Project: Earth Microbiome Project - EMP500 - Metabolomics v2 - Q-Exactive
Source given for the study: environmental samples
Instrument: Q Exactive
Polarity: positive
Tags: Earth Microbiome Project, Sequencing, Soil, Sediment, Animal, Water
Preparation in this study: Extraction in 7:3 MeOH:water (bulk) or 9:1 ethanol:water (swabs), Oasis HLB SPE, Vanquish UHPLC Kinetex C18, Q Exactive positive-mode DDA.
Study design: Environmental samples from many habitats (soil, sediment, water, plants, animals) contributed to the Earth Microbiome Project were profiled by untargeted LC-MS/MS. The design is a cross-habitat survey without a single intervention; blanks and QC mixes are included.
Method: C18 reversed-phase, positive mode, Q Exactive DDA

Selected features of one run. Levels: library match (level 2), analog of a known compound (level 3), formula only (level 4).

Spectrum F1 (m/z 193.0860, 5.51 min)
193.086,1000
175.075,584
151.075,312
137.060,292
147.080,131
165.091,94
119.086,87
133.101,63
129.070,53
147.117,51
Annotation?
The ion is C11H13O3+.
Fragment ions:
- 119.086 C9H11+ (loss of C2H2O3)
- 129.070 C10H9+ (loss of CH2O2 + H2O)
- 137.060 C8H9O2+ (loss of C3H4O)
- 147.080 C10H11O+ (loss of CH2O2)
- 151.075 C9H11O2+ (loss of C2H2O)
- 165.091 C10H13O2+ (loss of CO)
- 175.075 C11H11O2+ (loss of H2O)
- 193.086 C11H13O3+ (precursor)

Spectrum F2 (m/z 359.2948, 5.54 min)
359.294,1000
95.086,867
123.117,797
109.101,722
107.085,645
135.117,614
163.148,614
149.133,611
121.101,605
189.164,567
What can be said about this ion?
Level 2: Lithocholic acid | C24H40O3 | [M+H-H2O]+ | CC(CCC(=O)O)C1CCC2C3CCC4CC(O)CCC4(C)C3CCC12C.
Fragment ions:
- 95.086 C7H11+
- 107.085 C8H11+
- 109.101 C8H13+
- 123.117 C9H15+
- 135.117 C10H15+
- 149.133 C11H17+
- 163.148 C12H19+
- 189.164 C14H21+
- 359.294 C24H39O2+ (precursor)

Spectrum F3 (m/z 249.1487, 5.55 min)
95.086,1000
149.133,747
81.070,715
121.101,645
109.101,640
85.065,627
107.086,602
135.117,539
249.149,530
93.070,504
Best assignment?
The ion is C15H21O3+.
Fragment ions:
- 81.070 C6H9+
- 85.065 C5H9O+
- 93.070 C7H9+
- 95.086 C7H11+
- 107.086 C8H11+
- 109.101 C8H13+
- 135.117 C10H15+
- 149.133 C11H17+
- 249.149 C15H21O3+ (precursor)

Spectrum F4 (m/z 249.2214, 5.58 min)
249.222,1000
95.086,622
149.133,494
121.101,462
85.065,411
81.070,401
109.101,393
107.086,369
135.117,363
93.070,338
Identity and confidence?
The ion is C17H29O+.
Fragment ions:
- 81.070 C6H9+
- 85.065 C5H9O+
- 93.070 C7H9+
- 95.086 C7H11+
- 107.086 C8H11+
- 109.101 C8H13+
- 135.117 C10H15+
- 149.133 C11H17+
- 249.222 C17H29O+ (precursor)

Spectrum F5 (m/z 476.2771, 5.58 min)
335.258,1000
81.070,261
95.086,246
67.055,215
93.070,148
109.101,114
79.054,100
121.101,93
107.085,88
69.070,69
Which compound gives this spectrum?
[M+H]+ of LPE 18:3, C23H42NO7P (rule-based lipid annotation).
Fragment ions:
- 67.055 C5H7+
- 69.070 C5H9+
- 79.054 C6H7+
- 81.070 C6H9+
- 93.070 C7H9+
- 95.086 C7H11+
- 107.085 C8H11+
- 109.101 C8H13+
- 335.258 C21H35O3+
